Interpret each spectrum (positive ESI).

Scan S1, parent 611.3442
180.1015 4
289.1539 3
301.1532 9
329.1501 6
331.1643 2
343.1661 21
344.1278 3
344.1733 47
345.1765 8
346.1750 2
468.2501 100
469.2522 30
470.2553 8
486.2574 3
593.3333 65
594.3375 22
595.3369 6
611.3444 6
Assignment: Ion C33H47N4O7+, likely [M+H]+ of C33H46N4O7; structure open. Confidence 0.98. RT 4.0 min.
Structure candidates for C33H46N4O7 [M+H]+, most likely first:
- CCC1C(C=C2NC(Cc3[nH]c(CC4NC(=O)C(C(C)O)=C4C)c(C)c3CCC(=O)O)=C(CCC(=O)O)C2C)NC(=O)C1C, p=0.06
- CC=C1C(O)NC(Cc2[nH]c(C=c3[nH]c(=C(O)C4NC(=O)C(C)C4CC)c(C)c3CCC(=O)O)c(CCC(=O)O)c2C)C1C, p=0.06
- other, p=0.88
Peak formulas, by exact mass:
- m/z 180.1015 C10H14NO2+
- m/z 301.1532 C17H21N2O3+
- m/z 329.1501 C18H21N2O4+
- m/z 343.1661 C19H23N2O4+
- m/z 344.1733 C19H24N2O4+•
- m/z 468.2501 C26H34N3O5+
- m/z 593.3333 C33H45N4O6+ (loss of H2O)
- m/z 611.3444 precursor

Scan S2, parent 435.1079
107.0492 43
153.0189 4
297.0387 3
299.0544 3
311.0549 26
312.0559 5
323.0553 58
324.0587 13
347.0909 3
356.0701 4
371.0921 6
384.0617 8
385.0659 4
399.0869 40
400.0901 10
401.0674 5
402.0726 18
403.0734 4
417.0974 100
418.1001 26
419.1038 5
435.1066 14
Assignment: Ion C24H19O8+, likely [M+H]+ of C24H18O8; structure open. Confidence 0.94. RT 4.0 min.
Peak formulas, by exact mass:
- m/z 107.0492 C7H7O+
- m/z 153.0189 C7H5O4+
- m/z 311.0549 C17H11O6+
- m/z 323.0553 C18H11O6+
- m/z 371.0921 C23H15O5+ (loss of CH2O2 + H2O)
- m/z 399.0869 C24H15O6+ (loss of 2 H2O)
- m/z 401.0674 C23H13O7+ (loss of CH6O)
- m/z 402.0726 C23H14O7+•
- m/z 417.0974 C24H17O7+ (loss of H2O)
- m/z 435.1066 precursor

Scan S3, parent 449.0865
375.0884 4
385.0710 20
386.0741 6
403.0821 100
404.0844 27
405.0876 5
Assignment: Ion C24H17O9+, likely [M+H]+ of C24H16O9; structure open. Confidence 0.98. RT 4.0 min.
Structure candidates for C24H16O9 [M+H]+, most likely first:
- CC(C(=O)O)c1c(O)cc2c(c1C(=O)O)C1(OC(=O)c3ccccc31)c1ccc(O)cc1O2, p=0.04
- 11-O-Demethyl-6-deoxypradinone I, Cc1cc2c(c(O)c1C(=O)O)-c1c(cc3c(c1O)C(=O)c1cc(O)cc(O)c1C3=O)CC2O, p=0.04
- CC(C(=O)O)c1ccc2c(c1C(=O)O)C(=O)OC21c2ccc(O)cc2Oc2cc(O)ccc21, p=0.04
- other, p=0.88
Peak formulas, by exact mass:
- m/z 385.0710 C23H13O6+ (loss of CH2O2 + H2O)
- m/z 403.0821 C23H15O7+ (loss of CH2O2)

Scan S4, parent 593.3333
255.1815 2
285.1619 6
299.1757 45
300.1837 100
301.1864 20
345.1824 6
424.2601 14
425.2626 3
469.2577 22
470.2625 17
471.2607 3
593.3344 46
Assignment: Ion C33H45N4O6+, likely [M+H]+ of C33H44N4O6; structure open. Class: Tetrapyrroles and derivatives. Confidence 0.97. RT 4.3 min.
Structure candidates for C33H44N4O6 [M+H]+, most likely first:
- Urobilinogen, CCC1=C(C)C(Cc2[nH]c(Cc3[nH]c(CC4NC(=O)C(C)=C4CC)c(C)c3CCC(=O)O)c(CCC(=O)O)c2C)NC1=O, p=0.49
- CCC=C(C)C(Cc1[nH]c(C=C2N=C(CC3NC(=O)C(C)=C3CC)C(C)=C2CCC(=O)O)c(CCC(=O)O)c1C)NC=O, p=0.04
- other, p=0.47
Peak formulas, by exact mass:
- m/z 299.1757 C18H23N2O2+
- m/z 300.1837 C18H24N2O2+•
- m/z 345.1824 C19H25N2O4+
- m/z 424.2601 C25H34N3O3+
- m/z 469.2577 C28H37O6+
- m/z 470.2625 C26H36N3O5+
- m/z 593.3344 precursor

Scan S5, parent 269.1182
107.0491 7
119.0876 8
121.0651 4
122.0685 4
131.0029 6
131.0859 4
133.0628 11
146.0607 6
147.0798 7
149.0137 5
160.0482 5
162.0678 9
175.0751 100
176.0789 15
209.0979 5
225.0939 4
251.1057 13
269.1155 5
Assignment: Ion formula C17H17O3+; adduct and structure open. Confidence 0.94. RT 4.3 min.
Structure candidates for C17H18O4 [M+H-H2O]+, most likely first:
- Diphenolic acid, CC(CCC(=O)O)(c1ccc(O)cc1)c1ccc(O)cc1, p=0.30
- other, p=0.70
Peak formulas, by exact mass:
- m/z 107.0491 C7H7O+
- m/z 147.0798 C10H11O+
- m/z 175.0751 C11H11O2+ (loss of C6H6O)
- m/z 251.1057 C17H15O2+ (loss of H2O)
- m/z 269.1155 precursor

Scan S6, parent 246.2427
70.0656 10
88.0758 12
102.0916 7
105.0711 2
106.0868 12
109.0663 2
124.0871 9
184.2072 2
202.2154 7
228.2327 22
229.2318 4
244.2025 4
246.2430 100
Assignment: Ion formula C14H32NO2+; adduct and structure open. Confidence 1.00. RT 4.5 min.
Peak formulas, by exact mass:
- m/z 228.2327 C14H30NO+ (loss of H2O)
- m/z 246.2430 precursor

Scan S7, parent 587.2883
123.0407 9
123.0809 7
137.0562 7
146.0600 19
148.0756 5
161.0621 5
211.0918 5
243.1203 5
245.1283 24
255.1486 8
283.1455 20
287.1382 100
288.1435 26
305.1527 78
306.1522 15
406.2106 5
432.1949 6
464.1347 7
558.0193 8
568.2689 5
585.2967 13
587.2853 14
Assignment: Ion C33H39N4O6+, likely [M+H]+ of C33H38N4O6; structure open. Confidence 0.94. RT 4.9 min.
Structure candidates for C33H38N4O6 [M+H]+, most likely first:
- CC=C1C(=Cc2[nH]c(C=c3[nH]c(=CC4=NC(=O)C(CC)=C4C)c(C)c3CCC(=O)O)c(CCC(=O)O)c2C)N=C(O)C1C, p=0.11
- other, p=0.89
Peak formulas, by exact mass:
- m/z 123.0809 C8H11O+
- m/z 146.0600 C9H8NO+
- m/z 148.0756 C9H10NO+
- m/z 211.0918 C6H15N2O6+
- m/z 245.1283 C14H17N2O2+
- m/z 255.1486 C16H19N2O+
- m/z 283.1455 C17H19N2O2+
- m/z 287.1382 C16H19N2O3+
- m/z 432.1949 C30H26NO2+
- m/z 587.2853 precursor

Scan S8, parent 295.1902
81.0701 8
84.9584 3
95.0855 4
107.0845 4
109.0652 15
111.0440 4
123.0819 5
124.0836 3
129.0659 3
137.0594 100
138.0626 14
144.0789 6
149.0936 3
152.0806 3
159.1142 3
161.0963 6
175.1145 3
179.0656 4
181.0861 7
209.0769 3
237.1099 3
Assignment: Ion C17H27O4+, likely [M+H]+ of C17H26O4; structure open. Confidence 0.92. RT 5.1 min.
Peak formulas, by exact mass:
- m/z 81.0701 C6H9+
- m/z 109.0652 C7H9O+
- m/z 161.0963 C11H13O+
- m/z 181.0861 C10H13O3+

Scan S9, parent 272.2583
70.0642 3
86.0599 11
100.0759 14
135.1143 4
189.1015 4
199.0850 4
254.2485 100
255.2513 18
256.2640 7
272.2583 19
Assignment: Ion C16H34NO2+, likely [M+H]+ of C16H33NO2; structure open. Confidence 0.80. RT 5.2 min.
Structure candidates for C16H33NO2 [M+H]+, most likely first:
- CCCCCCCCCCCCN1CCOC(O)C1 (in silico), p=0.11
- other, p=0.89
Peak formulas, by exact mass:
- m/z 86.0599 C4H8NO+
- m/z 100.0759 C5H10NO+
- m/z 254.2485 C16H32NO+ (loss of H2O)
- m/z 272.2583 precursor

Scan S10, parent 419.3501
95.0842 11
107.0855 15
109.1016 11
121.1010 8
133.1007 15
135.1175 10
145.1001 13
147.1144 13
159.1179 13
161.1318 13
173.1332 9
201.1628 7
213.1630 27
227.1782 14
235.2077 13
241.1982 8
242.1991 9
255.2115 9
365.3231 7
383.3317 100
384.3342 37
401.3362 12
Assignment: Tentative composition C27H47O3+. Another ion of the same compound would help confirm this. Confidence 0.78. RT 5.3 min.
Peak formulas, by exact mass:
- m/z 107.0855 C8H11+
- m/z 109.1016 C8H13+
- m/z 121.1010 C9H13+
- m/z 133.1007 C10H13+
- m/z 135.1175 C10H15+
- m/z 159.1179 C12H15+
- m/z 161.1318 C12H17+
- m/z 173.1332 C13H17+
- m/z 201.1628 C15H21+
- m/z 213.1630 C16H21+
- m/z 383.3317 C27H43O+ (loss of 2 H2O)

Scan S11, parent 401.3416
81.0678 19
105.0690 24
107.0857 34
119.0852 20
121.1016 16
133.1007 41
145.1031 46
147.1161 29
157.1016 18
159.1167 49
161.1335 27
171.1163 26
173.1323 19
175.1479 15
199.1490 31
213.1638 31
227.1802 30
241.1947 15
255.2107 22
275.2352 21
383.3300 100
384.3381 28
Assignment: Ion formula C27H45O2+; adduct and structure open. Confidence 0.99. RT 5.4 min.
Structure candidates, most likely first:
- 5beta-cholestane-3alpha,7alpha,12alpha,26-tetrol, CC(CO)CCCC(C)C1CCC2C3C(O)CC4CC(O)CCC4(C)C3CC(O)C12C as [M+H-2H2O]+, p=0.10
- cholest-5-ene-3beta,7alpha,26-triol, CC(CO)CCCC(C)C1CCC2C3C(O)C=C4CC(O)CCC4(C)C3CCC12C as [M+H-H2O]+, p=0.04
- other, p=0.86
Peak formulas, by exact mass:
- m/z 105.0690 C8H9+
- m/z 107.0857 C8H11+
- m/z 119.0852 C9H11+
- m/z 121.1016 C9H13+
- m/z 133.1007 C10H13+
- m/z 147.1161 C11H15+
- m/z 157.1016 C12H13+
- m/z 159.1167 C12H15+
- m/z 161.1335 C12H17+
- m/z 171.1163 C13H15+
- m/z 173.1323 C13H17+
- m/z 175.1479 C13H19+
- m/z 199.1490 C15H19+
- m/z 213.1638 C16H21+
- m/z 227.1802 C17H23+
- m/z 241.1947 C18H25+
- m/z 255.2107 C19H27+
- m/z 383.3300 C27H43O+ (loss of H2O)
- m/z 384.3381 C27H44O+•

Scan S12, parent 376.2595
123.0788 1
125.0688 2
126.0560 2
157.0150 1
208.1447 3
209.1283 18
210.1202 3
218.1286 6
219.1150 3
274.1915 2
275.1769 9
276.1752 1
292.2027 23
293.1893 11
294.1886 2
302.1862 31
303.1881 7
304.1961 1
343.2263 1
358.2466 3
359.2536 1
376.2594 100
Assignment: Ion formula C21H34N3O3+; adduct and structure open. Confidence 0.94. RT 5.4 min.
Peak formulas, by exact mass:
- m/z 126.0560 C6H8NO2+
- m/z 208.1447 C11H18N3O+
- m/z 209.1283 C11H17N2O2+
- m/z 218.1286 C12H16N3O+
- m/z 274.1915 C16H24N3O+
- m/z 275.1769 C16H23N2O2+
- m/z 292.2027 C16H26N3O2+ (loss of C5H8O)
- m/z 302.1862 C17H24N3O2+ (loss of C4H10O)
- m/z 376.2594 precursor

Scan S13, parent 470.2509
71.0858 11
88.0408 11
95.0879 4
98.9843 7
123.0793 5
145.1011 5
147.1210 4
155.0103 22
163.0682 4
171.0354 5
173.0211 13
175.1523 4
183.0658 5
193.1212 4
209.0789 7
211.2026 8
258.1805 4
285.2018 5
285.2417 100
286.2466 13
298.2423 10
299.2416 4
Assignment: Ion formula C20H41NO9P+; adduct and structure open. Confidence 0.99. RT 5.6 min.
Peak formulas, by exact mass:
- m/z 71.0858 C5H11+
- m/z 98.9843 H4O4P+
- m/z 145.1011 C11H13+
- m/z 155.0103 C3H8O5P+
- m/z 173.0211 C3H10O6P+
- m/z 183.0658 C9H11O4+
- m/z 285.2417 C17H33O3+

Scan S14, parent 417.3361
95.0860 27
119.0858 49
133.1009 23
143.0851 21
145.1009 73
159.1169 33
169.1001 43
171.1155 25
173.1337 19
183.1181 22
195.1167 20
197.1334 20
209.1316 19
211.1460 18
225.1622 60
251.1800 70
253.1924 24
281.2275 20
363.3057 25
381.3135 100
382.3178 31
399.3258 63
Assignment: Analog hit: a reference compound | CC(CCCC(C)C1CCC2C3C(O)CC4CC(O)C(O)CC4(C)C3CC(O)C12C)C(=O)O | [M+H-2H2O]+ | delta -13.9793 | +H2 -O. That gives C27H45O3+. The link is tentative. RT 5.7 min.
Peak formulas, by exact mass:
- m/z 95.0860 C7H11+
- m/z 119.0858 C9H11+
- m/z 133.1009 C10H13+
- m/z 143.0851 C11H11+
- m/z 145.1009 C11H13+
- m/z 159.1169 C12H15+
- m/z 197.1334 C15H17+
- m/z 363.3057 C27H39+ (loss of 3 H2O)
- m/z 381.3135 C27H41O+ (loss of 2 H2O)
- m/z 399.3258 C27H43O2+ (loss of H2O)

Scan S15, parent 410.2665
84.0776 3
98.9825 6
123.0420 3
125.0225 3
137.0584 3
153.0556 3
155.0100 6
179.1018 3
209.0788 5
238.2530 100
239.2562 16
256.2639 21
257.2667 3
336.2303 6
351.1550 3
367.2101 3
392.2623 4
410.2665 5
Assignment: Lipid LPE O-14:1 (C19H40NO6P, [M+H]+); chains and positions are not fixed. Confidence 0.91. RT 5.8 min.
Peak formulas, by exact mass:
- m/z 155.0100 C3H8O5P+
- m/z 238.2530 C16H32N+
- m/z 256.2639 C16H34NO+
- m/z 336.2303 C16H35NO4P+ (loss of C3H6O2)
- m/z 410.2665 precursor

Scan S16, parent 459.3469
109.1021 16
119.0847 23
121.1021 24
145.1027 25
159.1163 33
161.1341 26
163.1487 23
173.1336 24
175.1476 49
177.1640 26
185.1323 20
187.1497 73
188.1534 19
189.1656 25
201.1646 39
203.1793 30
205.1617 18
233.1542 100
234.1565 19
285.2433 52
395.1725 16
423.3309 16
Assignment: Ion C29H47O4+, likely [M+H]+ of C29H46O4; structure open. Confidence 0.97. RT 5.9 min.
Peak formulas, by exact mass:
- m/z 109.1021 C8H13+
- m/z 119.0847 C9H11+
- m/z 121.1021 C9H13+
- m/z 159.1163 C12H15+
- m/z 163.1487 C12H19+
- m/z 173.1336 C13H17+
- m/z 175.1476 C13H19+
- m/z 177.1640 C13H21+
- m/z 185.1323 C14H17+
- m/z 201.1646 C15H21+
- m/z 203.1793 C15H23+
- m/z 233.1542 C15H21O2+
- m/z 285.2433 C17H33O3+

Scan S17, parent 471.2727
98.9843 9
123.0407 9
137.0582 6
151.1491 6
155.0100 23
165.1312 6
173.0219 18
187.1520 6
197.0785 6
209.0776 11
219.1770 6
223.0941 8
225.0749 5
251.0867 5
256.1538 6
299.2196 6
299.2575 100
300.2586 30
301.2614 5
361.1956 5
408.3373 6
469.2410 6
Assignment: Lipid LPG 15:0 (C21H43O9P, [M+H]+); chains and positions are not fixed. Confidence 0.91. RT 6.2 min.
Peak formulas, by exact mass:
- m/z 98.9843 H4O4P+
- m/z 151.1491 C11H19+
- m/z 155.0100 C3H8O5P+
- m/z 173.0219 C3H10O6P+
- m/z 225.0749 C11H13O5+
- m/z 299.2575 C18H35O3+

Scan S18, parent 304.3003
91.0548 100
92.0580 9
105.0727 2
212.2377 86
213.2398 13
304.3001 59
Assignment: Benzododecinium, CCCCCCCCCCCC[N+](C)(C)Cc1ccccc1 or a close isomer (C21H38N, [M]+). Class: Benzene and substituted derivatives. Confidence 0.96. RT 6.2 min.
Structure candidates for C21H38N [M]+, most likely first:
- Benzododecinium, CCCCCCCCCCCC[N+](C)(C)Cc1ccccc1, p=0.96
- other, p=0.04
Peak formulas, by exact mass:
- m/z 91.0548 C7H7+
- m/z 212.2377 C14H30N+ (loss of C7H8)
- m/z 304.3001 precursor

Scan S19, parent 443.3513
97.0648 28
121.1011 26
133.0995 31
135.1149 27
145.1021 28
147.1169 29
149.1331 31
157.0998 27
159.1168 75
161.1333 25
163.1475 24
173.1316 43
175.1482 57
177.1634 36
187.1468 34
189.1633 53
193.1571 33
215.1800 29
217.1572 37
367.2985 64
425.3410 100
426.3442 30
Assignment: Level 3: related to the [M+H]+ ion of a known compound, C=C(C)C1CCC2(C(=O)O)CCC3(C)C(CCC4C5(C)CCC(=O)C(C)(C)C5C(O)CC43C)C12, with -CO (-27.9949 Da). That gives C29H46O3 ([M+H]+). Treat the relationship as a lead only. RT 6.4 min.
Peak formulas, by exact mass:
- m/z 121.1011 C9H13+
- m/z 145.1021 C11H13+
- m/z 147.1169 C11H15+
- m/z 149.1331 C11H17+
- m/z 159.1168 C12H15+
- m/z 161.1333 C12H17+
- m/z 163.1475 C12H19+
- m/z 173.1316 C13H17+
- m/z 175.1482 C13H19+
- m/z 177.1634 C13H21+
- m/z 189.1633 C14H21+
- m/z 215.1800 C16H23+
- m/z 425.3410 C29H45O2+ (loss of H2O)

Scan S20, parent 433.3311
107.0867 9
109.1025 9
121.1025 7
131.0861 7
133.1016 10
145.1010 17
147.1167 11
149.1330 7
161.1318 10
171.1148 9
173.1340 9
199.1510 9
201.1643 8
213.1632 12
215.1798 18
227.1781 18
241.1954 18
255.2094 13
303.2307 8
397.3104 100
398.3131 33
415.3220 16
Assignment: [M+H-H2O]+ of trihydroxycholestanoic acid (C27H46O5); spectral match. CC(CCCC(C)C1CCC2C3C(O)CC4CC(O)CCC4(C)C3CC(O)C12C)C(=O)O. RT 6.4 min.
Peak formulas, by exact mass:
- m/z 131.0861 C10H11+
- m/z 133.1016 C10H13+
- m/z 145.1010 C11H13+
- m/z 147.1167 C11H15+
- m/z 149.1330 C11H17+
- m/z 161.1318 C12H17+
- m/z 201.1643 C15H21+
- m/z 213.1632 C16H21+
- m/z 215.1798 C16H23+
- m/z 241.1954 C18H25+
- m/z 255.2094 C19H27+
- m/z 303.2307 C20H31O2+
- m/z 397.3104 C27H41O2+ (loss of 2 H2O)
- m/z 415.3220 C27H43O3+ (loss of H2O)

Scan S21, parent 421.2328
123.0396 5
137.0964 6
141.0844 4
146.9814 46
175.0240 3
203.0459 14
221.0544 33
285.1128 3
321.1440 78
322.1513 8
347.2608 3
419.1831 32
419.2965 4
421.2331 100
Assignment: Ion C18H39NaO7P+, likely [M+Na]+ of C18H39O7P; structure open. Confidence 0.97. RT 6.5 min.
Structure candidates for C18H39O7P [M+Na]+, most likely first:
- Tri(butoxyethyl)phosphate, CCCCOCCOP(=O)(OCCOCCCC)OCCOCCCC, p=0.17
- other, p=0.83
Peak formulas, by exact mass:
- m/z 137.0964 C9H13O+
- m/z 146.9814 C2H5NaO4P+
- m/z 221.0544 C6H15NaO5P+
- m/z 321.1440 C12H27NaO6P+
- m/z 421.2331 precursor

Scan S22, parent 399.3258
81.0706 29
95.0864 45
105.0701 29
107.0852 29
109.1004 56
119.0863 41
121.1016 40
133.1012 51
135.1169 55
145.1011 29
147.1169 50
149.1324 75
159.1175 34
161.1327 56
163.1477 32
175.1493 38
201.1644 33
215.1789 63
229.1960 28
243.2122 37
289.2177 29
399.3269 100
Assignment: Level 3: related to the [M+H-2H2O]+ ion of 5beta-Cholestane-3alpha,7alpha,26-triol, CC(CO)CCCC(C)C1CCC2C3C(O)CC4CC(O)CCC4(C)C3CCC12C, with +O -H2 (+13.9793 Da). That gives C27H43O2+. Likely change: CH2 oxidized to a carbonyl. RT 6.8 min.
Peak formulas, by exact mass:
- m/z 95.0864 C7H11+
- m/z 105.0701 C8H9+
- m/z 107.0852 C8H11+
- m/z 109.1004 C8H13+
- m/z 119.0863 C9H11+
- m/z 121.1016 C9H13+
- m/z 133.1012 C10H13+
- m/z 135.1169 C10H15+
- m/z 145.1011 C11H13+
- m/z 147.1169 C11H15+
- m/z 149.1324 C11H17+
- m/z 159.1175 C12H15+
- m/z 161.1327 C12H17+
- m/z 163.1477 C12H19+
- m/z 201.1644 C15H21+
- m/z 215.1789 C16H23+
- m/z 229.1960 C17H25+
- m/z 243.2122 C18H27+
- m/z 289.2177 C19H29O2+
- m/z 399.3269 precursor

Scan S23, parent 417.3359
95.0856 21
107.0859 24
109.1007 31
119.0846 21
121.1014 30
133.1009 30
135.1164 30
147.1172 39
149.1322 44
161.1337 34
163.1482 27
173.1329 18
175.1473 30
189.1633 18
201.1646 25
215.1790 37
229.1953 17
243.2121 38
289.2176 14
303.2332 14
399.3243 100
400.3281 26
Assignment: Ion formula C27H45O3+; adduct and structure open. Confidence 1.00. RT 6.8 min.
Peak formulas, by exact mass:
- m/z 95.0856 C7H11+
- m/z 107.0859 C8H11+
- m/z 109.1007 C8H13+
- m/z 121.1014 C9H13+
- m/z 133.1009 C10H13+
- m/z 135.1164 C10H15+
- m/z 147.1172 C11H15+
- m/z 149.1322 C11H17+
- m/z 163.1482 C12H19+
- m/z 173.1329 C13H17+
- m/z 175.1473 C13H19+
- m/z 189.1633 C14H21+
- m/z 201.1646 C15H21+
- m/z 215.1790 C16H23+
- m/z 229.1953 C17H25+
- m/z 243.2121 C18H27+
- m/z 289.2176 C19H29O2+
- m/z 303.2332 C20H31O2+
- m/z 399.3243 C27H43O2+ (loss of H2O)

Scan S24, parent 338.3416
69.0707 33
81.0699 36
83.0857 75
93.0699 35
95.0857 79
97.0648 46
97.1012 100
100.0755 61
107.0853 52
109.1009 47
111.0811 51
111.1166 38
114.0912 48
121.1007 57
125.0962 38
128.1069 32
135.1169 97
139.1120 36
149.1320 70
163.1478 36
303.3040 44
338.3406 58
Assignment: Ion formula C22H44NO+; adduct and structure open. Class: Fatty Acyls. Confidence 1.00. RT 9.0 min.
Peak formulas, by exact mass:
- m/z 69.0707 C5H9+
- m/z 81.0699 C6H9+
- m/z 83.0857 C6H11+
- m/z 93.0699 C7H9+
- m/z 95.0857 C7H11+
- m/z 97.0648 C6H9O+
- m/z 97.1012 C7H13+
- m/z 100.0755 C5H10NO+
- m/z 107.0853 C8H11+
- m/z 109.1009 C8H13+
- m/z 111.0811 C7H11O+
- m/z 111.1166 C8H15+
- m/z 114.0912 C6H12NO+
- m/z 121.1007 C9H13+
- m/z 125.0962 C8H13O+
- m/z 128.1069 C7H14NO+
- m/z 135.1169 C10H15+
- m/z 139.1120 C9H15O+
- m/z 149.1320 C11H17+
- m/z 163.1478 C12H19+
- m/z 303.3040 C22H39+ (loss of H2O + NH3)
- m/z 338.3406 precursor

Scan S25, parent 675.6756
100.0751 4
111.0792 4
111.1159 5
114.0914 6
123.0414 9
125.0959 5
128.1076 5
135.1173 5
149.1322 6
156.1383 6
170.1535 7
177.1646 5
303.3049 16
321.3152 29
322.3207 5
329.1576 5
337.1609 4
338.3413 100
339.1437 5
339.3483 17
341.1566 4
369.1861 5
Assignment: Ion formula C44H87N2O2+; adduct and structure open. Confidence 0.99. RT 9.0 min.
Peak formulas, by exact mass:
- m/z 100.0751 C5H10NO+
- m/z 114.0914 C6H12NO+
- m/z 125.0959 C8H13O+
- m/z 128.1076 C7H14NO+
- m/z 135.1173 C10H15+
- m/z 149.1322 C11H17+
- m/z 156.1383 C9H18NO+
- m/z 170.1535 C10H20NO+
- m/z 177.1646 C13H21+
- m/z 303.3049 C22H39+
- m/z 321.3152 C22H41O+
- m/z 338.3413 C22H44NO+

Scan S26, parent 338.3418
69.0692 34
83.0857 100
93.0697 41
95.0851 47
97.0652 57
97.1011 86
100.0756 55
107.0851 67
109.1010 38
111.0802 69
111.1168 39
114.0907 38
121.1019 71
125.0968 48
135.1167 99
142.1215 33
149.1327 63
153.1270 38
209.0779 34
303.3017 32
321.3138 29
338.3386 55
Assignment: C22H43NO, [M+H]+: FA 22:1 amide or an isomer (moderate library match). RT 9.5 min.
Peak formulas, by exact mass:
- m/z 69.0692 C5H9+
- m/z 83.0857 C6H11+
- m/z 93.0697 C7H9+
- m/z 95.0851 C7H11+
- m/z 97.0652 C6H9O+
- m/z 97.1011 C7H13+
- m/z 100.0756 C5H10NO+
- m/z 107.0851 C8H11+
- m/z 109.1010 C8H13+
- m/z 111.0802 C7H11O+
- m/z 111.1168 C8H15+
- m/z 114.0907 C6H12NO+
- m/z 121.1019 C9H13+
- m/z 125.0968 C8H13O+
- m/z 135.1167 C10H15+
- m/z 149.1327 C11H17+
- m/z 153.1270 C10H17O+
- m/z 321.3138 C22H41O+ (loss of NH3)
- m/z 338.3386 precursor

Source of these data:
Organism or sample type: Ceratotherium simum simum
Acquired on: maXis
Study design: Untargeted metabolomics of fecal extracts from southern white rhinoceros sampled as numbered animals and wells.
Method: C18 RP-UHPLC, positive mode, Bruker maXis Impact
Material: feces
Extract: methanol
Data set: SD Zoo - TheWilds - Maxis
